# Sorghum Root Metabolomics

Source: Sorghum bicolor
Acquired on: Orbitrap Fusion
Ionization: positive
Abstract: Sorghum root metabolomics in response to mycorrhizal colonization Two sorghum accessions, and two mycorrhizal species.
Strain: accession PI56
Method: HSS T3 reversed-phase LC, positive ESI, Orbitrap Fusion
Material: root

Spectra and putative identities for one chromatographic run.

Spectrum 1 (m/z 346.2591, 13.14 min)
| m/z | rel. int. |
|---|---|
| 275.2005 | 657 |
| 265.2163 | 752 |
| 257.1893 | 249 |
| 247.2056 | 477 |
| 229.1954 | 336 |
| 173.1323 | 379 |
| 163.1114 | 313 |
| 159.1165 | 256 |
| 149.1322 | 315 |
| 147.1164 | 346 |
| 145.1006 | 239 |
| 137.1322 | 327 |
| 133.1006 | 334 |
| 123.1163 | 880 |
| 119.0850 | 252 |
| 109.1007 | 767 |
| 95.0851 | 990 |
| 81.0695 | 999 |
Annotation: C18H36NO5+; most likely C18H32O5 as [M+NH4]+. No structure assigned. Likely class: Fatty Acyls.
Assigned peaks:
m/z 81.0695 C6H9+
m/z 95.0851 C7H11+
m/z 109.1007 C8H13+
m/z 119.0850 C9H11+
m/z 123.1163 C9H15+
m/z 133.1006 C10H13+
m/z 137.1322 C10H17+
m/z 145.1006 C11H13+
m/z 147.1164 C11H15+ (loss of C7H21NO5)
m/z 149.1322 C11H17+ (loss of C7H19NO5)
m/z 159.1165 C12H15+ (loss of C6H21NO5)
m/z 163.1114 C11H15O+ (loss of C7H21NO4)
m/z 173.1323 C13H17+ (loss of C5H19NO5)
m/z 229.1954 C17H25+ (loss of CH11NO5)
m/z 247.2056 C17H27O+ (loss of CH9NO4)
m/z 257.1893 C18H25O+ (loss of H11NO4)
m/z 265.2163 C17H29O2+ (loss of CH7NO3)
m/z 275.2005 C18H27O2+ (loss of H9NO3)

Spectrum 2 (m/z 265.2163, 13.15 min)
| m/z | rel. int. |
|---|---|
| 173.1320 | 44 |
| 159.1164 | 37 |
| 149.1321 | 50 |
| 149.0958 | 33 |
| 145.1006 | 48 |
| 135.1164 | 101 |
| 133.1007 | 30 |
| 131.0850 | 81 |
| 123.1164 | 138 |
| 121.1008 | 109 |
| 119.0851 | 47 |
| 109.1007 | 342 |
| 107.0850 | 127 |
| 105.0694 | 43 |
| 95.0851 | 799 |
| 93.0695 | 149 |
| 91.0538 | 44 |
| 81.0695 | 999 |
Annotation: The ion is C17H29O2+.
Assigned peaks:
m/z 81.0695 C6H9+ (loss of C11H20O2)
m/z 91.0538 C7H7+ (loss of C10H22O2)
m/z 93.0695 C7H9+ (loss of C10H20O2)
m/z 95.0851 C7H11+ (loss of C10H18O2)
m/z 105.0694 C8H9+ (loss of C9H20O2)
m/z 107.0850 C8H11+ (loss of C9H18O2)
m/z 109.1007 C8H13+ (loss of C9H16O2)
m/z 119.0851 C9H11+ (loss of C8H18O2)
m/z 121.1008 C9H13+ (loss of C8H16O2)
m/z 123.1164 C9H15+ (loss of C8H14O2)
m/z 131.0850 C10H11+ (loss of C7H18O2)
m/z 135.1164 C10H15+ (loss of C7H14O2)
m/z 145.1006 C11H13+ (loss of C6H16O2)
m/z 149.1321 C11H17+ (loss of C6H12O2)

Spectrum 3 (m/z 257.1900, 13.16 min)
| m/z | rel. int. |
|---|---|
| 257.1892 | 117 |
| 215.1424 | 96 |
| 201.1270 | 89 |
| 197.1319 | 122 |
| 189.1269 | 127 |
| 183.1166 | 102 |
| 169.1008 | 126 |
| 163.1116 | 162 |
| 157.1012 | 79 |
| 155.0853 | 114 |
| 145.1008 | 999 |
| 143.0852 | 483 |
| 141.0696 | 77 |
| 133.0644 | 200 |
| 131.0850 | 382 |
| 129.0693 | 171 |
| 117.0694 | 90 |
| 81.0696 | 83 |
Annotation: The ion is C18H25O+.
Assigned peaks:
m/z 81.0696 C6H9+ (loss of C12H16O)
m/z 117.0694 C9H9+ (loss of C9H16O)
m/z 129.0693 C10H9+ (loss of C8H16O)
m/z 131.0850 C10H11+ (loss of C8H14O)
m/z 133.0644 C9H9O+ (loss of C9H16)
m/z 141.0696 C11H9+ (loss of C7H16O)
m/z 143.0852 C11H11+ (loss of C7H14O)
m/z 145.1008 C11H13+ (loss of C7H12O)
m/z 155.0853 C12H11+ (loss of C6H14O)
m/z 157.1012 C12H13+ (loss of C6H12O)
m/z 163.1116 C11H15O+ (loss of C7H10)
m/z 169.1008 C13H13+ (loss of C5H12O)
m/z 183.1166 C14H15+ (loss of C4H10O)
m/z 189.1269 C13H17O+ (loss of C5H8)
m/z 197.1319 C15H17+ (loss of C3H8O)
m/z 201.1270 C14H17O+ (loss of C4H8)
m/z 215.1424 C15H19O+ (loss of C3H6)
m/z 257.1892 C18H25O+ precursor

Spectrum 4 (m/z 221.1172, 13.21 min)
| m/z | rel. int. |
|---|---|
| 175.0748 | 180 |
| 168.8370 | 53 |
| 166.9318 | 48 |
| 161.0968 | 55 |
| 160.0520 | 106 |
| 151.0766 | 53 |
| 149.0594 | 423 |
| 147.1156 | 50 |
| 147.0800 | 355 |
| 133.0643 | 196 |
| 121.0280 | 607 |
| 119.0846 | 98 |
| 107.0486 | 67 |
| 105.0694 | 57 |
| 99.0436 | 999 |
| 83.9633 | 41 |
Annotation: C13H17O3+; most likely C13H16O3 as [M+H]+. No structure assigned.
Chance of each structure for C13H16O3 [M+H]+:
1-(4-ethoxyphenyl)pentane-1,4-dione, CCOc1ccc(C(=O)CCC(C)=O)cc1, p=45%
5-(4-ethoxyphenyl)-5-methyloxolan-2-one, CCOc1ccc(C2(C)CCC(=O)O2)cc1, p=15%
none of these, p=40%
Assigned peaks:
m/z 99.0436 C5H7O2+ (loss of C8H10O)
m/z 105.0694 C8H9+ (loss of C5H8O3)
m/z 107.0486 C7H7O+ (loss of C6H10O2)
m/z 119.0846 C9H11+ (loss of C4H6O3)
m/z 121.0280 C7H5O2+ (loss of C6H12O)
m/z 133.0643 C9H9O+ (loss of C4H8O2)
m/z 147.0800 C10H11O+ (loss of C3H6O2)
m/z 147.1156 C11H15+ (loss of C2H2O3)
m/z 149.0594 C9H9O2+ (loss of C4H8O)
m/z 160.0520 C10H8O2+•
m/z 175.0748 C11H11O2+ (loss of C2H6O)

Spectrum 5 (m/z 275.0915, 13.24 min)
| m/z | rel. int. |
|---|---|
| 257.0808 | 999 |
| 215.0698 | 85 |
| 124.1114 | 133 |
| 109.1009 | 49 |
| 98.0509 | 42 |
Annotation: C15H15O5+; most likely C15H14O5 as [M+H]+. No structure assigned.
Chance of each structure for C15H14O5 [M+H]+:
10-deoxygerfelin, Cc1cc(O)cc(Oc2cc(C)c(C(=O)O)c(O)c2)c1, p=28%
none of these, p=72%
Assigned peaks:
m/z 215.0698 C13H11O3+ (loss of C2H4O2)
m/z 257.0808 C15H13O4+ (loss of H2O)

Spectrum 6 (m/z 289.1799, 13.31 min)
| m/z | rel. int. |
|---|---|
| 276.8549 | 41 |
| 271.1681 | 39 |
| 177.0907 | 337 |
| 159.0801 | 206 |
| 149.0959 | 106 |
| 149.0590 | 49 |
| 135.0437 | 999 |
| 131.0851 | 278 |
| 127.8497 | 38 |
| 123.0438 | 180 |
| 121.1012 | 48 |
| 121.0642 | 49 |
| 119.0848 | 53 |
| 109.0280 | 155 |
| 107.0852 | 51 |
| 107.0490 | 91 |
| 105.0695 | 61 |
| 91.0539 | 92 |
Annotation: The ion is C18H25O3+.
Assigned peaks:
m/z 91.0539 C7H7+ (loss of C11H18O3)
m/z 105.0695 C8H9+ (loss of C10H16O3)
m/z 107.0490 C7H7O+ (loss of C11H18O2)
m/z 107.0852 C8H11+ (loss of C10H14O3)
m/z 109.0280 C6H5O2+ (loss of C12H20O)
m/z 119.0848 C9H11+ (loss of C9H14O3)
m/z 121.0642 C8H9O+ (loss of C10H16O2)
m/z 121.1012 C9H13+ (loss of C9H12O3)
m/z 123.0438 C7H7O2+ (loss of C11H18O)
m/z 131.0851 C10H11+ (loss of C8H14O3)
m/z 135.0437 C8H7O2+ (loss of C10H18O)
m/z 149.0590 C9H9O2+ (loss of C9H16O)
m/z 149.0959 C10H13O+ (loss of C8H12O2)
m/z 159.0801 C11H11O+ (loss of C7H14O2)
m/z 177.0907 C11H13O2+ (loss of C7H12O)

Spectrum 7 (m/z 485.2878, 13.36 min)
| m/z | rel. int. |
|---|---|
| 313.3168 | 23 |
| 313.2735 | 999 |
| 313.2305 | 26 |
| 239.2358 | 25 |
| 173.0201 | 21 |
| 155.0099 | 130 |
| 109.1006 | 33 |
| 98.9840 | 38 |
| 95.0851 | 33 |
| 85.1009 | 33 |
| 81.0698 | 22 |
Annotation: [M+H]+ of C22H45O9P. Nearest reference: LPG 16:0; the fit is partial. Compound class: lysophosphatidylglycerol.
Assigned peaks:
m/z 109.1006 C8H13+
m/z 155.0099 C3H8O5P+
m/z 173.0201 C3H10O6P+
m/z 239.2358 C16H31O+
m/z 313.2735 C19H37O3+ (loss of C3H9O6P)

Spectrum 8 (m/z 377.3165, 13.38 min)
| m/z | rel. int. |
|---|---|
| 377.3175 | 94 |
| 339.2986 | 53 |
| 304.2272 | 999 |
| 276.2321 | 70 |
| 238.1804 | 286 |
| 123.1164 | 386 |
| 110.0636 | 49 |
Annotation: C23H41N2O2+; most likely C23H40N2O2 as [M+H]+. No structure assigned.
Assigned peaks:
m/z 123.1164 C9H15+
m/z 238.1804 C14H24NO2+ (loss of C9H17N)
m/z 276.2321 C18H30NO+ (loss of C5H11NO)
m/z 304.2272 C19H30NO2+ (loss of C4H11N)
m/z 377.3175 C23H41N2O2+ precursor

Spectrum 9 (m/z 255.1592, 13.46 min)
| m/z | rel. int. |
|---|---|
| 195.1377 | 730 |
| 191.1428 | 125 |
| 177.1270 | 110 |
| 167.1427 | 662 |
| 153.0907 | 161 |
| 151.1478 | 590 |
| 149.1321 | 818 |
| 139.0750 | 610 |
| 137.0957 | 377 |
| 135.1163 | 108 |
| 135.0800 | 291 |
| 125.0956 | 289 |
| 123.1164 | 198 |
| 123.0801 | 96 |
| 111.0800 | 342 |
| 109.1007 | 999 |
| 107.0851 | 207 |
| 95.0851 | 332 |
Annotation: The ion is C14H23O4+.
Assigned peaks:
m/z 95.0851 C7H11+ (loss of C7H12O4)
m/z 107.0851 C8H11+ (loss of C6H12O4)
m/z 109.1007 C8H13+ (loss of C6H10O4)
m/z 111.0800 C7H11O+ (loss of C7H12O3)
m/z 123.0801 C8H11O+ (loss of C6H12O3)
m/z 123.1164 C9H15+ (loss of C5H8O4)
m/z 125.0956 C8H13O+ (loss of C6H10O3)
m/z 135.0800 C9H11O+ (loss of C5H12O3)
m/z 135.1163 C10H15+ (loss of C4H8O4)
m/z 137.0957 C9H13O+ (loss of C5H10O3)
m/z 139.0750 C8H11O2+ (loss of C6H12O2)
m/z 149.1321 C11H17+ (loss of C3H6O4)
m/z 151.1478 C11H19+ (loss of C3H4O4)
m/z 153.0907 C9H13O2+ (loss of C5H10O2)
m/z 167.1427 C11H19O+ (loss of C3H4O3)
m/z 177.1270 C12H17O+ (loss of C2H6O3)
m/z 191.1428 C13H19O+ (loss of CH2O2 + H2O)
m/z 195.1377 C12H19O2+ (loss of C2H4O2)

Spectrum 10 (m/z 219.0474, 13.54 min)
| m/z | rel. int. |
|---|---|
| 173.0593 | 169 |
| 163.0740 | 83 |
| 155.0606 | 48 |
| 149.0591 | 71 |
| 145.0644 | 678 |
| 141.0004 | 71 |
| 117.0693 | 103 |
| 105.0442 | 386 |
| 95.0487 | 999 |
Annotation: Best structure, with high confidence: Diphenylsulfone, O=S(=O)(c1ccccc1)c1ccccc1 (C12H10O2S, [M+H]+).
Chance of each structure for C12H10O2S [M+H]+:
Diphenylsulfone, O=S(=O)(c1ccccc1)c1ccccc1, p=96%
none of these, p=4%
Assigned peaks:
m/z 95.0487 C6H7O+ (loss of C6H4OS)
m/z 117.0693 C9H9+ (loss of C3H2O2S)
m/z 141.0004 C6H5O2S+ (*S(=O)(=O)c1ccccc1)
m/z 145.0644 C10H9O+ (loss of C2H2OS)
m/z 149.0591 C9H9O2+ (loss of C3H2S)
m/z 173.0593 C11H9O2+ (loss of CH2S)

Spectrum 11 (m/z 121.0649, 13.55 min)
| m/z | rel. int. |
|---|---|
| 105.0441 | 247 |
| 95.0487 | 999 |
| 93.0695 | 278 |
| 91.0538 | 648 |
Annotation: The ion is C8H9O+. Likely class: Benzene and substituted derivatives. May be an in-source fragment.
Assigned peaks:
m/z 91.0538 C7H7+ (loss of CH2O)
m/z 93.0695 C7H9+ (loss of CO)
m/z 95.0487 C6H7O+ (loss of C2H2)

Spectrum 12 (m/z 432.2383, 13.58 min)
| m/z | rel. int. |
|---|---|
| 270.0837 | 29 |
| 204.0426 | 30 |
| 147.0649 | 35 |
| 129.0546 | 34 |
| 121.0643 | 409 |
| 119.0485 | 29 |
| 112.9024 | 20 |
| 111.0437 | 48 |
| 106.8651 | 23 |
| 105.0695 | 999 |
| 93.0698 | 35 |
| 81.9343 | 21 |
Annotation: C24H34NO6+; most likely C24H30O6 as [M+NH4]+. No structure assigned.
Assigned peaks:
m/z 105.0695 C8H9+
m/z 111.0437 C6H7O2+
m/z 121.0643 C8H9O+

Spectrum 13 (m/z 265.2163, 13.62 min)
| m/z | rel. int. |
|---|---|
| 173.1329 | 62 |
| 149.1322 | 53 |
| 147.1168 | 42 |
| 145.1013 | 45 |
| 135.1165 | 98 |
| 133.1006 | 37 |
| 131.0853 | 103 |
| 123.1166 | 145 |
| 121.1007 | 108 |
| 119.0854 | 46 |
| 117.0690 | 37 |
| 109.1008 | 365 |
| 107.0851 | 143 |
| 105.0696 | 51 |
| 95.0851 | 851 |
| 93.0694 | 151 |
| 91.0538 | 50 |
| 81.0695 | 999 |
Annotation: The ion is C17H29O2+.
Assigned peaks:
m/z 81.0695 C6H9+ (loss of C11H20O2)
m/z 91.0538 C7H7+ (loss of C10H22O2)
m/z 93.0694 C7H9+ (loss of C10H20O2)
m/z 95.0851 C7H11+ (loss of C10H18O2)
m/z 105.0696 C8H9+ (loss of C9H20O2)
m/z 107.0851 C8H11+ (loss of C9H18O2)
m/z 109.1008 C8H13+ (loss of C9H16O2)
m/z 119.0854 C9H11+ (loss of C8H18O2)
m/z 121.1007 C9H13+ (loss of C8H16O2)
m/z 123.1166 C9H15+ (loss of C8H14O2)
m/z 131.0853 C10H11+ (loss of C7H18O2)
m/z 135.1165 C10H15+ (loss of C7H14O2)
m/z 145.1013 C11H13+ (loss of C6H16O2)
m/z 147.1168 C11H15+ (loss of C6H14O2)
m/z 149.1322 C11H17+ (loss of C6H12O2)

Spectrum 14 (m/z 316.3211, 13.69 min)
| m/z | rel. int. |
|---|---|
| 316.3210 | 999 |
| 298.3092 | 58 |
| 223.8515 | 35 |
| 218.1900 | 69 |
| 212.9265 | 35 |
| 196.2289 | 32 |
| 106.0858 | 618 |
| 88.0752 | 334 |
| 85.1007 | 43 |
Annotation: The ion is C19H42NO2+.
Assigned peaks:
m/z 85.1007 C6H13+
m/z 298.3092 C19H40NO+ (loss of H2O)
m/z 316.3210 C19H42NO2+ precursor

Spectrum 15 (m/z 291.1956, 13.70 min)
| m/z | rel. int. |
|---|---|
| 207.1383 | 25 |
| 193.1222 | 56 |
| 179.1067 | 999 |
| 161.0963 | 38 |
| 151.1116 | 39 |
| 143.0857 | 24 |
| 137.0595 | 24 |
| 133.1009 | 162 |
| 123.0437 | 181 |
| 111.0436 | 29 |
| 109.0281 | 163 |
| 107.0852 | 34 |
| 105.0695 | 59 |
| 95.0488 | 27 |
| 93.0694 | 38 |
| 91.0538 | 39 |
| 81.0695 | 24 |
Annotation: The ion is C18H27O3+.
Assigned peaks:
m/z 105.0695 C8H9+ (loss of C10H18O3)
m/z 109.0281 C6H5O2+ (loss of C12H22O)
m/z 123.0437 C7H7O2+ (loss of C11H20O)
m/z 133.1009 C10H13+ (loss of C8H14O3)
m/z 179.1067 C11H15O2+ (loss of C7H12O)
m/z 193.1222 C12H17O2+ (loss of C6H10O)

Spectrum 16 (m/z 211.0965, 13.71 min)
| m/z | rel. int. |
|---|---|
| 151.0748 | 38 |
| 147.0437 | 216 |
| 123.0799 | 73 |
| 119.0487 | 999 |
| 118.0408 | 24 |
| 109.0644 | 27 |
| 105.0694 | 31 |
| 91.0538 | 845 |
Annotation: C11H15O4+; most likely C11H14O4 as [M+H]+. No structure assigned.
Chance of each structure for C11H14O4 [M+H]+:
methyl 3-(5-methoxy-4-oxocyclohex-2-en-1-yl)prop-2-enoate, COC(=O)C=CC1C=CC(=O)C(OC)C1, p=9%
COC(=O)C=CC1CC1C=CC(=O)OC, p=4%
none of these, p=87%
Assigned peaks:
m/z 91.0538 C7H7+ (loss of C4H8O4)
m/z 119.0487 C8H7O+ (loss of C3H8O3)
m/z 123.0799 C8H11O+ (loss of C3H4O3)
m/z 147.0437 C9H7O2+ (loss of C2H8O2)

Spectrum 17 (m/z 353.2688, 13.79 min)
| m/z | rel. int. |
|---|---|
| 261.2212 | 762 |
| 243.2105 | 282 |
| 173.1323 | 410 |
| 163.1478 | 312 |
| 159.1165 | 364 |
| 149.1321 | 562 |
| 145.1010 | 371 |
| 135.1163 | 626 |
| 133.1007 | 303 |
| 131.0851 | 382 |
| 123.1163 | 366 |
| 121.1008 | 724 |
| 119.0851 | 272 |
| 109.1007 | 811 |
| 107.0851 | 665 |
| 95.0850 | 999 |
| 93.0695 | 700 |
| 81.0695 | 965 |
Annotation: Lipid MG 18:3 (C21H36O4, [M+H]+); chains and positions are not fixed.
Assigned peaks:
m/z 81.0695 C6H9+
m/z 93.0695 C7H9+
m/z 95.0850 C7H11+
m/z 107.0851 C8H11+
m/z 109.1007 C8H13+
m/z 119.0851 C9H11+
m/z 121.1008 C9H13+
m/z 123.1163 C9H15+
m/z 131.0851 C10H11+
m/z 133.1007 C10H13+
m/z 135.1163 C10H15+
m/z 145.1010 C11H13+
m/z 149.1321 C11H17+
m/z 159.1165 C12H15+ (loss of C9H22O4)
m/z 163.1478 C12H19+ (loss of C9H18O4)
m/z 173.1323 C13H17+ (loss of C8H20O4)
m/z 243.2105 C18H27+ (loss of C3H10O4)
m/z 261.2212 C18H29O+ (loss of C3H8O3)

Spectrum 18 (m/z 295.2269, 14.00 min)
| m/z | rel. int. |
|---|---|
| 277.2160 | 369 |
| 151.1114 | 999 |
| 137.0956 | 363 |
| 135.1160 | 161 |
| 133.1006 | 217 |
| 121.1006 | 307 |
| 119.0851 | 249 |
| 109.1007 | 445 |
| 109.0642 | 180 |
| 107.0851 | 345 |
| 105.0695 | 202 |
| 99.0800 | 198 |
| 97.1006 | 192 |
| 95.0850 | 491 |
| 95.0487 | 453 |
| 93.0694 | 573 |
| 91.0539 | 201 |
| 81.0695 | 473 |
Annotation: The ion is C18H31O3+.
Assigned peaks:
m/z 81.0695 C6H9+
m/z 91.0539 C7H7+
m/z 93.0694 C7H9+
m/z 95.0487 C6H7O+
m/z 95.0850 C7H11+
m/z 97.1006 C7H13+ (loss of C11H18O3)
m/z 99.0800 C6H11O+ (loss of C12H20O2)
m/z 105.0695 C8H9+ (loss of C10H22O3)
m/z 107.0851 C8H11+ (loss of C10H20O3)
m/z 109.0642 C7H9O+ (loss of C11H22O2)
m/z 109.1007 C8H13+ (loss of C10H18O3)
m/z 119.0851 C9H11+ (loss of C9H20O3)
m/z 121.1006 C9H13+ (loss of C9H18O3)
m/z 133.1006 C10H13+ (loss of C8H18O3)
m/z 135.1160 C10H15+ (loss of C8H16O3)
m/z 137.0956 C9H13O+ (loss of C9H18O2)
m/z 151.1114 C10H15O+ (loss of C8H16O2)
m/z 277.2160 C18H29O2+ (loss of H2O)

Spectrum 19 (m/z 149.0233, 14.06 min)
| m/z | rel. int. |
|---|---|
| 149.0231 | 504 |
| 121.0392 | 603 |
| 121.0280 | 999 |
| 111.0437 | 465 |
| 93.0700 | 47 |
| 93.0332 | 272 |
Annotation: The ion is C8H5O3+. May be an in-source fragment.
Assigned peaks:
m/z 93.0332 C6H5O+ (loss of C2O2)
m/z 121.0280 C7H5O2+ (loss of CO)
m/z 149.0231 C8H5O3+ precursor

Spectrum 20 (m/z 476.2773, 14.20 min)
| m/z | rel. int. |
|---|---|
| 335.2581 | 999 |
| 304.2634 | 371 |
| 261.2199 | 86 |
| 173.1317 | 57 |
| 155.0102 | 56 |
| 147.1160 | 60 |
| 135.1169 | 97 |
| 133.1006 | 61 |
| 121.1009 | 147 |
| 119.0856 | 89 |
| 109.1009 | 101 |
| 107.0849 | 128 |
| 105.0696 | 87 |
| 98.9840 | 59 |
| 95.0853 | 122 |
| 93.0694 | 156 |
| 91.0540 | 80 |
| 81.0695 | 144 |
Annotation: lysophosphatidylethanolamine; LPE 18:3; C23H42NO7P; [M+H]+.
Assigned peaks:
m/z 81.0695 C6H9+
m/z 91.0540 C7H7+
m/z 93.0694 C7H9+
m/z 95.0853 C7H11+
m/z 98.9840 H4O4P+
m/z 105.0696 C8H9+
m/z 107.0849 C8H11+
m/z 109.1009 C8H13+
m/z 119.0856 C9H11+
m/z 121.1009 C9H13+
m/z 133.1006 C10H13+
m/z 135.1169 C10H15+
m/z 147.1160 C11H15+
m/z 155.0102 C3H8O5P+
m/z 173.1317 C13H17+
m/z 261.2199 C18H29O+
m/z 304.2634 C20H34NO+ (loss of C3H9O6P)

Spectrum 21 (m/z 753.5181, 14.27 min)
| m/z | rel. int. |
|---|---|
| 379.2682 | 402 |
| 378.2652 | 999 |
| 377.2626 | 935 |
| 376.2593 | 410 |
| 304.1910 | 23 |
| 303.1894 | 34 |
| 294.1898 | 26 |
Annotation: Unknown.

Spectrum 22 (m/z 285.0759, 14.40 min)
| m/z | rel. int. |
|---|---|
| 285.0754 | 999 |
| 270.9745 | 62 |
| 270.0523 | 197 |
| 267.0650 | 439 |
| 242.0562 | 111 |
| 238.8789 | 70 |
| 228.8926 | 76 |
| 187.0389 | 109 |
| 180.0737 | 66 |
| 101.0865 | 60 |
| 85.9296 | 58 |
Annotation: C16H13O5+; most likely C16H12O5 as [M+H]+. No structure assigned.
Assigned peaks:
m/z 187.0389 C11H7O3+ (loss of C5H6O2)
m/z 242.0562 C14H10O4+•
m/z 267.0650 C16H11O4+ (loss of H2O)
m/z 270.0523 C15H10O5+•
m/z 285.0754 C16H13O5+ precursor

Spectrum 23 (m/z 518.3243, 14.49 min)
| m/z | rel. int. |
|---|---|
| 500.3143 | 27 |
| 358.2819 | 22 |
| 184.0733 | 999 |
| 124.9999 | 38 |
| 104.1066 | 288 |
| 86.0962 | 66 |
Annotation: Level 3: LPC 18:3 | C26H48NO7P | [M+H]+.
Assigned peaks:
m/z 86.0962 C5H12N+
m/z 104.1066 C5H14NO+
m/z 184.0733 C5H15NO4P+

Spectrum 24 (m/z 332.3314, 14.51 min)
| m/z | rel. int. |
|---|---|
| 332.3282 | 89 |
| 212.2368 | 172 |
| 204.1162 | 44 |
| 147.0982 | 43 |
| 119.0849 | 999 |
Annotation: The ion is C23H42N+.
Assigned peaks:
m/z 119.0849 C9H11+
m/z 212.2368 C14H30N+ (loss of C9H12)
m/z 332.3282 C23H42N+ precursor

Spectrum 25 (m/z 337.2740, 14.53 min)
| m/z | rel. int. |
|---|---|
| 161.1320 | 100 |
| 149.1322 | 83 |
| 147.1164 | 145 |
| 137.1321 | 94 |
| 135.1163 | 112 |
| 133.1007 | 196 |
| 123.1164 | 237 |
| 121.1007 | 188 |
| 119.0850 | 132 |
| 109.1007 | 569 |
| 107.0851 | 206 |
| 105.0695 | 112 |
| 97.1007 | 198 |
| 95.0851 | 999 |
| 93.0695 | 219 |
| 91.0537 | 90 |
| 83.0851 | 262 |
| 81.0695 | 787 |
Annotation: The ion is C21H37O3+.
Assigned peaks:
m/z 81.0695 C6H9+
m/z 83.0851 C6H11+
m/z 91.0537 C7H7+
m/z 93.0695 C7H9+
m/z 95.0851 C7H11+
m/z 97.1007 C7H13+
m/z 105.0695 C8H9+
m/z 107.0851 C8H11+
m/z 109.1007 C8H13+
m/z 119.0850 C9H11+
m/z 121.1007 C9H13+
m/z 123.1164 C9H15+
m/z 133.1007 C10H13+
m/z 135.1163 C10H15+
m/z 137.1321 C10H17+
m/z 147.1164 C11H15+ (loss of C10H22O3)
m/z 149.1322 C11H17+ (loss of C10H20O3)
m/z 161.1320 C12H17+ (loss of C9H20O3)

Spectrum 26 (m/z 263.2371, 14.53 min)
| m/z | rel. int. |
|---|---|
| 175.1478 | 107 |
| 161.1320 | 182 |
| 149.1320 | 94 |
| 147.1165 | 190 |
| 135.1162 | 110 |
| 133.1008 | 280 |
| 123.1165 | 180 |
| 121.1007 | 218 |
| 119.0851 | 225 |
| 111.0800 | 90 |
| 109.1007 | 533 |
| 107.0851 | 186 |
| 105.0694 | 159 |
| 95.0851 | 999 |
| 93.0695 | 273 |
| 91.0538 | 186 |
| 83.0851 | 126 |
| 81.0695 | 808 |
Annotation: The ion is C18H31O+. Likely class: Fatty Acyls.
Assigned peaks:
m/z 81.0695 C6H9+ (loss of C12H22O)
m/z 83.0851 C6H11+ (loss of C12H20O)
m/z 91.0538 C7H7+ (loss of C11H24O)
m/z 93.0695 C7H9+ (loss of C11H22O)
m/z 95.0851 C7H11+ (loss of C11H20O)
m/z 105.0694 C8H9+ (loss of C10H22O)
m/z 107.0851 C8H11+ (loss of C10H20O)
m/z 109.1007 C8H13+ (loss of C10H18O)
m/z 111.0800 C7H11O+ (loss of C11H20)
m/z 119.0851 C9H11+ (loss of C9H20O)
m/z 121.1007 C9H13+ (loss of C9H18O)
m/z 123.1165 C9H15+ (loss of C9H16O)
m/z 133.1008 C10H13+ (loss of C8H18O)
m/z 135.1162 C10H15+ (loss of C8H16O)
m/z 147.1165 C11H15+ (loss of C7H16O)
m/z 149.1320 C11H17+ (loss of C7H14O)
m/z 161.1320 C12H17+ (loss of C6H14O)
m/z 175.1478 C13H19+ (loss of C5H12O)

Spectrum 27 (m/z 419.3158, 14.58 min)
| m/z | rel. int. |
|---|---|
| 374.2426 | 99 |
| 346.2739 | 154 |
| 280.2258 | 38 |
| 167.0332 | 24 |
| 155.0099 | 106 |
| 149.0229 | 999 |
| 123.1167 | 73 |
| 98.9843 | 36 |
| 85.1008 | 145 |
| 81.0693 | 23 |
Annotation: C26H43O4+; most likely C26H42O4 as [M+H]+. No structure assigned. Likely class: Benzene and substituted derivatives.
Chance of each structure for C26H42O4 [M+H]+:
Diisononyl phthalate, CC(C)CCCCCCOC(=O)c1ccccc1C(=O)OCCCCCCC(C)C, p=30%
2-(16-methylheptadecoxycarbonyl)benzoic acid, CC(C)CCCCCCCCCCCCCCCOC(=O)c1ccccc1C(=O)O, p=6%
2-octadecoxycarbonylbenzoic acid, CCCCCCCCCCCCCCCCCCOC(=O)c1ccccc1C(=O)O, p=6%
Octyl decyl phthalate, CCCCCCCCCCOC(=O)c1ccccc1C(=O)OCCCCCCCC, p=6%
Dinonyl phthalate, CCCCCCCCCOC(=O)c1ccccc1C(=O)OCCCCCCCCC, p=4%
none of these, p=48%
Assigned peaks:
m/z 85.1008 C6H13+
m/z 123.1167 C9H15+
m/z 149.0229 C8H5O3+

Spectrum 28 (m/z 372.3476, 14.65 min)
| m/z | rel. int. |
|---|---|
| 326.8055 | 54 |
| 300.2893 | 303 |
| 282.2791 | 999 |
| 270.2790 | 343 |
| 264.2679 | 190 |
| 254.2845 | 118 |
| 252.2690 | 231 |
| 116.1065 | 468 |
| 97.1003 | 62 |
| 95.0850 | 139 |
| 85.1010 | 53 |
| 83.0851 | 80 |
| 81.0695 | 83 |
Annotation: C22H46NO3+; most likely C22H45NO3 as [M+H]+. No structure assigned.
Assigned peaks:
m/z 81.0695 C6H9+
m/z 83.0851 C6H11+
m/z 85.1010 C6H13+
m/z 95.0850 C7H11+
m/z 97.1003 C7H13+
m/z 116.1065 C6H14NO+
m/z 270.2790 C17H36NO+ (loss of C5H10O2)
m/z 282.2791 C18H36NO+ (loss of C4H10O2)
m/z 300.2893 C18H38NO2+ (loss of C4H8O)

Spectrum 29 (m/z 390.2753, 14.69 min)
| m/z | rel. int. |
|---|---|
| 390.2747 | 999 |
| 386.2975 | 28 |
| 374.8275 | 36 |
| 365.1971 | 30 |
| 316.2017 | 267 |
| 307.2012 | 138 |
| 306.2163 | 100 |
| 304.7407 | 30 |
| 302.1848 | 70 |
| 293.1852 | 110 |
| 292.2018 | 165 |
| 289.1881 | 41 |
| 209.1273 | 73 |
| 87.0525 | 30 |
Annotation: C22H36N3O3+; most likely C22H35N3O3 as [M+H]+. No structure assigned.
Chance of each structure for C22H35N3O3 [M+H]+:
CCC(C)(C)C(=O)Nc1cc(NC(=O)C(C)(C)C)cc(NC(=O)C(C)(C)C)c1, p=14%
CC(C)(C)CC(=O)Nc1cc(NC(=O)C(C)(C)C)cc(NC(=O)C(C)(C)C)c1, p=9%
none of these, p=77%
Assigned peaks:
m/z 209.1273 C11H17N2O2+ (loss of C11H19NO)
m/z 292.2018 C16H26N3O2+ (loss of C6H10O)
m/z 293.1852 C16H25N2O3+ (loss of C6H11N)
m/z 302.1848 C17H24N3O2+ (loss of C5H12O)
m/z 306.2163 C17H28N3O2+ (loss of C5H8O)
m/z 307.2012 C17H27N2O3+ (loss of C5H9N)
m/z 316.2017 C18H26N3O2+ (loss of C4H10O)
m/z 390.2747 C22H36N3O3+ precursor
